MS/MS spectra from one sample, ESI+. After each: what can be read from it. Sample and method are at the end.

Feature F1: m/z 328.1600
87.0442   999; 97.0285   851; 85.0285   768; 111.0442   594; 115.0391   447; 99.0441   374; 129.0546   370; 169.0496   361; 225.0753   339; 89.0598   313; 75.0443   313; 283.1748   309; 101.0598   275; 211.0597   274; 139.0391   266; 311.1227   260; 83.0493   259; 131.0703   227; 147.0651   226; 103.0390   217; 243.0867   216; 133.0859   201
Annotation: Likely formula C12H22O9 ([M+NH4]+, ion C12H26NO9+). Estimated probability 0.97. Retention time: 1.0 min.
Fragment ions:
- m/z 75.0443 C3H7O2+
- m/z 83.0493 C5H7O+
- m/z 85.0285 C4H5O2+
- m/z 87.0442 C4H7O2+
- m/z 89.0598 C4H9O2+
- m/z 97.0285 C5H5O2+
- m/z 99.0441 C5H7O2+
- m/z 101.0598 C5H9O2+
- m/z 103.0390 C4H7O3+
- m/z 111.0442 C6H7O2+
- m/z 115.0391 C5H7O3+
- m/z 129.0546 C6H9O3+
- m/z 131.0703 C6H11O3+
- m/z 139.0391 C7H7O3+
- m/z 147.0651 C6H11O4+
- m/z 169.0496 C8H9O4+
- m/z 211.0597 C10H11O5+
- m/z 225.0753 C11H13O5+
- m/z 243.0867 C11H15O6+ (loss of CH11NO3)

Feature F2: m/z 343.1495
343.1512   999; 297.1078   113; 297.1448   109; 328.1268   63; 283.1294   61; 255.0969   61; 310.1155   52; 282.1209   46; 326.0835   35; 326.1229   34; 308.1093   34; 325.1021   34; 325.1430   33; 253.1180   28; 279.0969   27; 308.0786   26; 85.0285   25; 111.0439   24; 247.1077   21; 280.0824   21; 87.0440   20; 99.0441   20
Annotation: Likely formula C15H22N2O7 ([M+H]+, ion C15H23N2O7+). Class: Carboxylic acids and derivatives. Estimated probability 0.97. Retention time: 1.1 min.
Fragment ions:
- m/z 85.0285 C4H5O2+
- m/z 87.0440 C4H7O2+
- m/z 99.0441 C5H7O2+
- m/z 111.0439 C6H7O2+
- m/z 247.1077 C13H15N2O3+ (loss of C2H8O4)
- m/z 253.1180 C12H17N2O4+ (loss of C3H6O3)
- m/z 255.0969 C11H15N2O5+ (loss of C4H8O2)
- m/z 279.0969 C13H15N2O5+ (loss of C2H8O2)
- m/z 280.0824 C13H14NO6+ (loss of C2H9NO)
- m/z 282.1209 C13H18N2O5+•
- m/z 283.1294 C13H19N2O5+ (loss of C2H4O2)
- m/z 297.1078 C13H17N2O6+ (loss of C2H6O)
- m/z 297.1448 C14H21N2O5+ (loss of CH2O2)
- m/z 310.1155 C14H18N2O6+•
- m/z 326.1229 C15H20NO7+ (loss of NH3)
- m/z 328.1268 C14H20N2O7+•
- m/z 343.1512 C15H23N2O7+ precursor

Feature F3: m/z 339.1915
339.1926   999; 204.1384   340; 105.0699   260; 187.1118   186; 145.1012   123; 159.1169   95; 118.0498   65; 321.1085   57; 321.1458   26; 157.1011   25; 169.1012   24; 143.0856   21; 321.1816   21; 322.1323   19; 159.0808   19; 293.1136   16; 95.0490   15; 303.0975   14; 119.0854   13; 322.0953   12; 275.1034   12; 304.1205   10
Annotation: Formula only (level 4): C17H26N2O5, [M+H]+. Retention time: 1.1 min.
Fragment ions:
- m/z 95.0490 C6H7O+
- m/z 105.0699 C8H9+
- m/z 118.0498 C4H8NO3+
- m/z 143.0856 C11H11+
- m/z 157.1011 C12H13+
- m/z 159.0808 C11H11O+
- m/z 159.1169 C12H15+
- m/z 169.1012 C13H13+
- m/z 187.1118 C13H15O+
- m/z 204.1384 C13H18NO+
- m/z 321.1816 C17H25N2O4+ (loss of H2O)
- m/z 339.1926 C17H27N2O5+ precursor

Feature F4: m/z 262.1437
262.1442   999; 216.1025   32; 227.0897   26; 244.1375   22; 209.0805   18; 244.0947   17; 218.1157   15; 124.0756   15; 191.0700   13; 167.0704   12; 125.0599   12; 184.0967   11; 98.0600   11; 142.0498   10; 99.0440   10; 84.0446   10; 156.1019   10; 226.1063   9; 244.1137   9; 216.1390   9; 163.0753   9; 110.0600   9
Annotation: The ion is C15H20NO3+. Estimated probability 0.91. Retention time: 1.2 min.
Fragment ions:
- m/z 84.0446 C4H6NO+
- m/z 98.0600 C5H8NO+
- m/z 99.0440 C5H7O2+
- m/z 110.0600 C6H8NO+
- m/z 124.0756 C7H10NO+
- m/z 125.0599 C7H9O2+
- m/z 142.0498 C6H8NO3+
- m/z 156.1019 C8H14NO2+
- m/z 163.0753 C10H11O2+ (loss of C5H9NO)
- m/z 167.0704 C9H11O3+ (loss of C6H9N)
- m/z 184.0967 C9H14NO3+ (loss of C6H6)
- m/z 191.0700 C11H11O3+ (loss of C4H9N)
- m/z 216.1025 C13H14NO2+ (loss of C2H6O)
- m/z 216.1390 C14H18NO+ (loss of CH2O2)
- m/z 262.1442 C15H20NO3+ precursor

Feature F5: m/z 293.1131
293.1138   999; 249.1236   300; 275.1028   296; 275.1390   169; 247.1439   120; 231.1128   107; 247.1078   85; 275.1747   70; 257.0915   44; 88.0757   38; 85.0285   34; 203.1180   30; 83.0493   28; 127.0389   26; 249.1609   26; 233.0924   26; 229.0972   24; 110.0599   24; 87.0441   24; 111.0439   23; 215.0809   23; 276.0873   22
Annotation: The ion is C14H17N2O5+. Estimated probability 1.00. Retention time: 1.3 min.
Fragment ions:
- m/z 83.0493 C5H7O+
- m/z 85.0285 C4H5O2+
- m/z 87.0441 C4H7O2+
- m/z 88.0757 C4H10NO+
- m/z 110.0599 C6H8NO+
- m/z 111.0439 C6H7O2+
- m/z 127.0389 C6H7O3+
- m/z 203.1180 C12H15N2O+ (loss of C2H2O4)
- m/z 215.0809 C12H11N2O2+ (loss of C2H6O3)
- m/z 229.0972 C13H13N2O2+ (loss of CH2O2 + H2O)
- m/z 231.1128 C13H15N2O2+ (loss of CH2O3)
- m/z 233.0924 C12H13N2O3+ (loss of C2H4O2)
- m/z 247.1078 C13H15N2O3+ (loss of CH2O2)
- m/z 249.1236 C13H17N2O3+ (loss of CO2)
- m/z 257.0915 C14H13N2O3+ (loss of 2 H2O)
- m/z 275.1028 C14H15N2O4+ (loss of H2O)
- m/z 276.0873 C14H14NO5+ (loss of NH3)
- m/z 293.1138 C14H17N2O5+ precursor

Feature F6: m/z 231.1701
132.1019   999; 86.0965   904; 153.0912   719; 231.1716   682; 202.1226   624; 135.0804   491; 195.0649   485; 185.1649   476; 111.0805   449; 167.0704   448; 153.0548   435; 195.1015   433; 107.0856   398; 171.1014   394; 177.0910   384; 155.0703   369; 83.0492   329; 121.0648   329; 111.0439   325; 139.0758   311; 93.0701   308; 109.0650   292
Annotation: Likely formula C11H22N2O3 ([M+H]+, ion C11H23N2O3+). Class: Carboxylic acids and derivatives. Estimated probability 0.93. Retention time: 2.6 min.
Fragment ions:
- m/z 83.0492 C5H7O+
- m/z 86.0965 C5H12N+
- m/z 93.0701 C7H9+
- m/z 107.0856 C8H11+
- m/z 109.0650 C7H9O+
- m/z 111.0439 C6H7O2+
- m/z 111.0805 C7H11O+
- m/z 121.0648 C8H9O+
- m/z 132.1019 C6H14NO2+ (loss of C5H9NO)
- m/z 135.0804 C9H11O+ (loss of C2H12N2O2)
- m/z 139.0758 C8H11O2+ (loss of C3H12N2O)
- m/z 153.0912 C9H13O2+ (loss of C2H10N2O)
- m/z 171.1014 C9H15O3+ (loss of C2H8N2)
- m/z 185.1649 C10H21N2O+ (loss of CH2O2)
- m/z 231.1716 C11H23N2O3+ precursor

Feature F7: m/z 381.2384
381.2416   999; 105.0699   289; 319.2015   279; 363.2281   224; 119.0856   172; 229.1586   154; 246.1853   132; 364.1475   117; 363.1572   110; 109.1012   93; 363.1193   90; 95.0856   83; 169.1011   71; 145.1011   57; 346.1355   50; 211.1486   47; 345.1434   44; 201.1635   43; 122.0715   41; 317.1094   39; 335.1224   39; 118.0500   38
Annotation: Unknown. Retention time: 2.9 min.

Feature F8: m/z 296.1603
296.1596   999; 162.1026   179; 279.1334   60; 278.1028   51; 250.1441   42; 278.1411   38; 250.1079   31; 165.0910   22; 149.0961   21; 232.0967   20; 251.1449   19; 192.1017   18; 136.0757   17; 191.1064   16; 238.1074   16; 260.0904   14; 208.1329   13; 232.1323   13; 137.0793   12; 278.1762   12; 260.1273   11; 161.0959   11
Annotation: The ion is C14H22N3O4+. Another ion of the same compound would help confirm this. Estimated probability 0.90. Retention time: 3.1 min.
Fragment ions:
- m/z 136.0757 C8H10NO+
- m/z 149.0961 C10H13O+
- m/z 161.0959 C11H13O+
- m/z 162.1026 C9H12N3+
- m/z 165.0910 C10H13O2+
- m/z 191.1064 C12H15O2+
- m/z 192.1017 C11H14NO2+
- m/z 208.1329 C12H18NO2+ (loss of C2H4N2O2)
- m/z 232.0967 C13H14NO3+ (loss of CH8N2O)
- m/z 238.1074 C12H16NO4+ (loss of C2H6N2)
- m/z 250.1079 C13H16NO4+ (loss of CH6N2)
- m/z 279.1334 C14H19N2O4+ (loss of NH3)
- m/z 296.1596 C14H22N3O4+ precursor

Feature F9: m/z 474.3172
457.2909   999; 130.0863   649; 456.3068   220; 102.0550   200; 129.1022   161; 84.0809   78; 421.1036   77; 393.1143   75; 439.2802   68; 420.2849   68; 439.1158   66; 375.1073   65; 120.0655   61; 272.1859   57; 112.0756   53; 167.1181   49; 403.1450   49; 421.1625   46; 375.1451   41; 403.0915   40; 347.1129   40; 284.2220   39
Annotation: Tentative composition C23H44N3O7+. Estimated probability 0.72. Retention time: 3.2 min.
Fragment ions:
- m/z 84.0809 C5H10N+
- m/z 102.0550 C4H8NO2+
- m/z 112.0756 C6H10NO+
- m/z 120.0655 C4H10NO3+
- m/z 129.1022 C6H13N2O+
- m/z 130.0863 C6H12NO2+
- m/z 167.1181 C9H15N2O+
- m/z 272.1859 C14H26NO4+
- m/z 420.2849 C23H38N3O4+ (loss of 3 H2O)
- m/z 439.2802 C23H39N2O6+ (loss of H2O + NH3)
- m/z 456.3068 C23H42N3O6+ (loss of H2O)
- m/z 457.2909 C23H41N2O7+ (loss of NH3)

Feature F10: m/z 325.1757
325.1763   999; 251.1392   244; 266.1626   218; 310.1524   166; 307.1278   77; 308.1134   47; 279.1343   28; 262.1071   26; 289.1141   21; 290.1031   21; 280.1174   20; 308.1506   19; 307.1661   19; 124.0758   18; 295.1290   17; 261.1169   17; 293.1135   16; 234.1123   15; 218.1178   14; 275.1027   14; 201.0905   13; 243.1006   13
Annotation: Tentative composition C16H25N2O5+. Estimated probability 0.69. Retention time: 3.3 min.
Fragment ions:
- m/z 124.0758 C7H10NO+
- m/z 201.0905 C13H13O2+
- m/z 218.1178 C13H16NO2+
- m/z 234.1123 C13H16NO3+ (loss of C3H9NO2)
- m/z 243.1006 C15H15O3+ (loss of CH10N2O2)
- m/z 251.1392 C13H19N2O3+ (loss of C3H6O2)
- m/z 262.1071 C14H16NO4+ (loss of C2H9NO)
- m/z 266.1626 C14H22N2O3+•
- m/z 279.1343 C14H19N2O4+ (loss of C2H6O)
- m/z 280.1174 C14H18NO5+ (loss of C2H7N)
- m/z 295.1290 C14H19N2O5+ (loss of C2H6)
- m/z 307.1661 C16H23N2O4+ (loss of H2O)
- m/z 310.1524 C15H22N2O5+•
- m/z 325.1763 C16H25N2O5+ precursor

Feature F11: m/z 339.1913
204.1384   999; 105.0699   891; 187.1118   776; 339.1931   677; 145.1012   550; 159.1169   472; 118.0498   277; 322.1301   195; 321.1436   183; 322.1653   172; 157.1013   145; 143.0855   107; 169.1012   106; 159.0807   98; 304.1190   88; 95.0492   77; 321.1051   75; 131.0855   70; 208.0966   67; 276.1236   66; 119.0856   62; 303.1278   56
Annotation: The ion is best explained as C17H27N2O5+. Retention time: 3.3 min.
Fragment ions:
- m/z 95.0492 C6H7O+
- m/z 105.0699 C8H9+
- m/z 118.0498 C4H8NO3+
- m/z 119.0856 C9H11+
- m/z 131.0855 C10H11+
- m/z 143.0855 C11H11+
- m/z 157.1013 C12H13+
- m/z 159.0807 C11H11O+
- m/z 159.1169 C12H15+
- m/z 169.1012 C13H13+
- m/z 187.1118 C13H15O+
- m/z 204.1384 C13H18NO+
- m/z 208.0966 C11H14NO3+
- m/z 276.1236 C15H18NO4+ (loss of C2H9NO)
- m/z 322.1653 C17H24NO5+ (loss of NH3)
- m/z 339.1931 C17H27N2O5+ precursor

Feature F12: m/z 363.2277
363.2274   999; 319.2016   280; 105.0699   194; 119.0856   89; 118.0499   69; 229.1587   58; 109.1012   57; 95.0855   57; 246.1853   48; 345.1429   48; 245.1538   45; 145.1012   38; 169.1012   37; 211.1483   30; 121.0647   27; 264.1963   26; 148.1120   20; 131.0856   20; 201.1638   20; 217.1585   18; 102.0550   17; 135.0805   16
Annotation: The ion is C20H31N2O4+. Estimated probability 0.92. Retention time: 3.9 min.
Fragment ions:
- m/z 95.0855 C7H11+
- m/z 102.0550 C4H8NO2+
- m/z 105.0699 C8H9+
- m/z 109.1012 C8H13+
- m/z 118.0499 C4H8NO3+
- m/z 119.0856 C9H11+
- m/z 121.0647 C8H9O+
- m/z 131.0856 C10H11+
- m/z 135.0805 C9H11O+
- m/z 148.1120 C10H14N+
- m/z 169.1012 C13H13+
- m/z 201.1638 C15H21+
- m/z 211.1483 C16H19+
- m/z 217.1585 C15H21O+
- m/z 229.1587 C16H21O+
- m/z 245.1538 C16H21O2+
- m/z 246.1853 C16H24NO+
- m/z 264.1963 C16H26NO2+ (loss of C4H5NO2)
- m/z 319.2016 C18H27N2O3+ (loss of C2H4O)
- m/z 363.2274 C20H31N2O4+ precursor

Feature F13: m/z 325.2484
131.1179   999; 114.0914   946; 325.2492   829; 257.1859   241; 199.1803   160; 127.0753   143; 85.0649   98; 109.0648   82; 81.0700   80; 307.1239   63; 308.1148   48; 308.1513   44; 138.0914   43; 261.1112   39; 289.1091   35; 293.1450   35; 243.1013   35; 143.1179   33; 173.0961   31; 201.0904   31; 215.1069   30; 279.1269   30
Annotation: The ion is C18H33N2O3+. Estimated probability 1.00. Retention time: 4.0 min.
Fragment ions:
- m/z 81.0700 C6H9+
- m/z 85.0649 C5H9O+
- m/z 109.0648 C7H9O+
- m/z 114.0914 C6H12NO+
- m/z 127.0753 C7H11O2+
- m/z 131.1179 C6H15N2O+
- m/z 138.0914 C8H12NO+
- m/z 199.1803 C11H23N2O+
- m/z 257.1859 C13H25N2O3+ (loss of C5H8)
- m/z 325.2492 C18H33N2O3+ precursor

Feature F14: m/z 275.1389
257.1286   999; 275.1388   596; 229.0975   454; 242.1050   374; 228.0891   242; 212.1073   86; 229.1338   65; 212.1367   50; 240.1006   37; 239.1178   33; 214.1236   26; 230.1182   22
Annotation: Likely formula C15H18N2O3 ([M+H]+, ion C15H19N2O3+). Estimated probability 0.93. Retention time: 4.7 min.
Fragment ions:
- m/z 212.1073 C14H14NO+ (loss of CH5NO2)
- m/z 228.0891 C13H12N2O2+•
- m/z 229.0975 C13H13N2O2+ (loss of C2H6O)
- m/z 229.1338 C14H17N2O+ (loss of CH2O2)
- m/z 242.1050 C14H14N2O2+•
- m/z 257.1286 C15H17N2O2+ (loss of H2O)
- m/z 275.1388 C15H19N2O3+ precursor

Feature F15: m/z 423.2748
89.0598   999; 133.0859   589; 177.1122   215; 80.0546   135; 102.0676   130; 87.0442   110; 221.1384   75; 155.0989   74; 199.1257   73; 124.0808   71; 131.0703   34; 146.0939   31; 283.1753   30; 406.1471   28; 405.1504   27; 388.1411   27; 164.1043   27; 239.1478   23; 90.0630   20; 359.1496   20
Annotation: No confident match or formula. Retention time: 5.0 min.

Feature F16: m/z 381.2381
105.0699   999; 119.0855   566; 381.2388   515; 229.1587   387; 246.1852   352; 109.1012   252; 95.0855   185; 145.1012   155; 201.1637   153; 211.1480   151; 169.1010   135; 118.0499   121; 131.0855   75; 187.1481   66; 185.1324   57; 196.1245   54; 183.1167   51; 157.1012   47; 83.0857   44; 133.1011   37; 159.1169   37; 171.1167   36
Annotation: Ion C20H33N2O5+; neutral C20H32N2O5, RDBE 6; structure open. Retention time: 5.1 min.
Fragment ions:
- m/z 83.0857 C6H11+
- m/z 95.0855 C7H11+
- m/z 105.0699 C8H9+
- m/z 109.1012 C8H13+
- m/z 118.0499 C4H8NO3+
- m/z 119.0855 C9H11+
- m/z 131.0855 C10H11+
- m/z 157.1012 C12H13+
- m/z 169.1010 C13H13+
- m/z 183.1167 C14H15+
- m/z 185.1324 C14H17+
- m/z 187.1481 C14H19+
- m/z 201.1637 C15H21+
- m/z 229.1587 C16H21O+
- m/z 246.1852 C16H24NO+
- m/z 381.2388 C20H33N2O5+ precursor

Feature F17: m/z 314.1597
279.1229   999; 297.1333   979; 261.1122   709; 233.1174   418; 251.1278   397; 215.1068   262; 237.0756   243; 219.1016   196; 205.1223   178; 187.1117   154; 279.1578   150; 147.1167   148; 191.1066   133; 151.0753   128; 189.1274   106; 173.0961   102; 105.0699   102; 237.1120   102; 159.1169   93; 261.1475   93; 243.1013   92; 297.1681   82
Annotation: Level 3: related to the [M+NH4]+ ion of Ambrosic acid, C=C(C(=O)O)C1CC2(C)C(=O)CCC23OC1CC3C, with +O2 (+31.9898 Da). Likely C15H20O6, observed as [M+NH4]+. The link is tentative. Retention time: 5.1 min.
Fragment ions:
- m/z 105.0699 C8H9+
- m/z 147.1167 C11H15+
- m/z 151.0753 C9H11O2+
- m/z 159.1169 C12H15+
- m/z 173.0961 C12H13O+
- m/z 187.1117 C13H15O+
- m/z 191.1066 C12H15O2+
- m/z 205.1223 C13H17O2+
- m/z 215.1068 C14H15O2+ (loss of CH9NO4)
- m/z 219.1016 C13H15O3+ (loss of C2H9NO3)
- m/z 233.1174 C14H17O3+ (loss of CH7NO3)
- m/z 243.1013 C15H15O3+ (loss of H9NO3)
- m/z 251.1278 C14H19O4+ (loss of CH5NO2)
- m/z 261.1122 C15H17O4+ (loss of 2 H2O + NH3)
- m/z 279.1229 C15H19O5+ (loss of H2O + NH3)
- m/z 297.1333 C15H21O6+ (loss of NH3)

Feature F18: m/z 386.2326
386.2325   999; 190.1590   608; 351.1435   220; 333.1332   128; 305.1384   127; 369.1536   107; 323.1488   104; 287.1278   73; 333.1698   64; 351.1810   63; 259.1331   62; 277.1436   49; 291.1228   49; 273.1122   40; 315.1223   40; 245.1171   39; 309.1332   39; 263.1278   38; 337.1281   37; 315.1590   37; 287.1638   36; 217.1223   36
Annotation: Unknown. Retention time: 5.5 min.

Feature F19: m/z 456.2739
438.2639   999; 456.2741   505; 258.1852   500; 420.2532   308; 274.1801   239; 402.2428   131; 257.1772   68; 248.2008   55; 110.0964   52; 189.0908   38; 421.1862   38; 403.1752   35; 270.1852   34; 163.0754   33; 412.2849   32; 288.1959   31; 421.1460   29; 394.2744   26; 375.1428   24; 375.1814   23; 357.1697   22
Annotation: The ion is C27H38NO5+. Estimated probability 0.91. Retention time: 5.6 min.
Fragment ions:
- m/z 110.0964 C7H12N+
- m/z 248.2008 C16H26NO+
- m/z 258.1852 C17H24NO+
- m/z 274.1801 C17H24NO2+
- m/z 402.2428 C27H32NO2+ (loss of 3 H2O)
- m/z 420.2532 C27H34NO3+ (loss of 2 H2O)
- m/z 438.2639 C27H36NO4+ (loss of H2O)
- m/z 456.2741 C27H38NO5+ precursor

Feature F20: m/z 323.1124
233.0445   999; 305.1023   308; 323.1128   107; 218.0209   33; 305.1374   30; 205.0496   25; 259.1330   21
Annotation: The ion is C16H19O7+. Class: Coumarins and derivatives. Estimated probability 1.00. Retention time: 5.8 min.
Fragment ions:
- m/z 233.0445 C12H9O5+ (loss of C4H10O2)
- m/z 305.1023 C16H17O6+ (loss of H2O)
- m/z 323.1128 C16H19O7+ precursor

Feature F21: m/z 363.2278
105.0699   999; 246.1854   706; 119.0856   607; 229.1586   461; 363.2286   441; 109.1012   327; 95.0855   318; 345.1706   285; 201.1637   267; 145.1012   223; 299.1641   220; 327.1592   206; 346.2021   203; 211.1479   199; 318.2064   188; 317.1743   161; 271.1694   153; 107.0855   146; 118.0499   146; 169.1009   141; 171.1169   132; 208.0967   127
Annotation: Likely formula C20H30N2O4 ([M+H]+, ion C20H31N2O4+). Estimated probability 0.72. Retention time: 6.1 min.
Fragment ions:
- m/z 95.0855 C7H11+
- m/z 105.0699 C8H9+
- m/z 107.0855 C8H11+
- m/z 109.1012 C8H13+
- m/z 118.0499 C4H8NO3+
- m/z 119.0856 C9H11+
- m/z 169.1009 C13H13+
- m/z 171.1169 C13H15+
- m/z 201.1637 C15H21+
- m/z 208.0967 C11H14NO3+
- m/z 211.1479 C16H19+
- m/z 229.1586 C16H21O+
- m/z 246.1854 C16H24NO+
- m/z 271.1694 C18H23O2+ (loss of C2H8N2O2)
- m/z 299.1641 C19H23O3+ (loss of CH8N2O)
- m/z 317.1743 C19H25O4+ (loss of CH6N2)
- m/z 318.2064 C19H28NO3+ (loss of CH3NO)
- m/z 346.2021 C20H28NO4+ (loss of NH3)
- m/z 363.2286 C20H31N2O4+ precursor

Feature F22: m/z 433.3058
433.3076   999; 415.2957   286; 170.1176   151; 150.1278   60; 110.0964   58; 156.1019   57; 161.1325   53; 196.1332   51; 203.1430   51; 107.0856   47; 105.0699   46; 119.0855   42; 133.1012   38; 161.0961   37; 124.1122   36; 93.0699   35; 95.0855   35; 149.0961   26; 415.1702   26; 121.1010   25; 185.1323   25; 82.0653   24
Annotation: The ion is C25H41N2O4+. Estimated probability 0.99. Retention time: 6.2 min.
Fragment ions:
- m/z 82.0653 C5H8N+
- m/z 93.0699 C7H9+
- m/z 95.0855 C7H11+
- m/z 105.0699 C8H9+
- m/z 107.0856 C8H11+
- m/z 110.0964 C7H12N+
- m/z 119.0855 C9H11+
- m/z 121.1010 C9H13+
- m/z 124.1122 C8H14N+
- m/z 149.0961 C10H13O+
- m/z 150.1278 C10H16N+
- m/z 156.1019 C8H14NO2+
- m/z 161.0961 C11H13O+
- m/z 161.1325 C12H17+
- m/z 170.1176 C9H16NO2+
- m/z 185.1323 C14H17+
- m/z 196.1332 C11H18NO2+
- m/z 203.1430 C14H19O+
- m/z 415.2957 C25H39N2O3+ (loss of H2O)
- m/z 433.3076 C25H41N2O4+ precursor

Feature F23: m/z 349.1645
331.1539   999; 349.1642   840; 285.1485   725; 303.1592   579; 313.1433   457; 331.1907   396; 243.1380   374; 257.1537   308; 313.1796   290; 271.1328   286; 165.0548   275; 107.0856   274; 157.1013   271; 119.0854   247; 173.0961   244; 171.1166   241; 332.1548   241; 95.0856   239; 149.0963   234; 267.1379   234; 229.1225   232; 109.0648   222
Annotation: The ion is C19H25O6+. Estimated probability 1.00. Retention time: 6.4 min.
Fragment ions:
- m/z 95.0856 C7H11+
- m/z 107.0856 C8H11+
- m/z 109.0648 C7H9O+
- m/z 119.0854 C9H11+
- m/z 149.0963 C10H13O+
- m/z 157.1013 C12H13+
- m/z 165.0548 C9H9O3+
- m/z 171.1166 C13H15+
- m/z 173.0961 C12H13O+
- m/z 229.1225 C15H17O2+
- m/z 243.1380 C16H19O2+
- m/z 257.1537 C17H21O2+ (loss of C2H4O4)
- m/z 267.1379 C18H19O2+ (loss of CH6O4)
- m/z 271.1328 C17H19O3+ (loss of C2H6O3)
- m/z 285.1485 C18H21O3+ (loss of CH2O2 + H2O)
- m/z 303.1592 C18H23O4+ (loss of CH2O2)
- m/z 313.1433 C19H21O4+ (loss of 2 H2O)
- m/z 331.1539 C19H23O5+ (loss of H2O)
- m/z 349.1642 C19H25O6+ precursor

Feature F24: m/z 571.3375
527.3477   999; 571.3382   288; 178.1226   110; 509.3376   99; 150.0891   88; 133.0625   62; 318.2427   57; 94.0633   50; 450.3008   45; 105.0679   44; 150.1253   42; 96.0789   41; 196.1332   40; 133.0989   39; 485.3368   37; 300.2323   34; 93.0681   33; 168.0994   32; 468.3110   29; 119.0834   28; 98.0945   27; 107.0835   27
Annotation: Likely formula C32H46N2O7 ([M+H]+, ion C32H47N2O7+). Estimated probability 0.90. Retention time: 6.4 min.
Fragment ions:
- m/z 178.1226 C11H16NO+
- m/z 196.1332 C11H18NO2+
- m/z 318.2427 C20H32NO2+
- m/z 450.3008 C29H40NO3+
- m/z 509.3376 C31H45N2O4+ (loss of CH2O3)
- m/z 527.3477 C31H47N2O5+ (loss of CO2)
- m/z 571.3382 C32H47N2O7+ precursor

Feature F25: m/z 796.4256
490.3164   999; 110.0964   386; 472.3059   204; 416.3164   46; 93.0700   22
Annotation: Unassigned. Retention time: 6.6 min.

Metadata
Source given for the study: Ocean Environmental Samples
Mass spectrometer: Q Exactive
Method: Q Exactive LC-MS
Study: 220420 PlumesBlooms EnvMetabOrbi
Keywords: Ocean
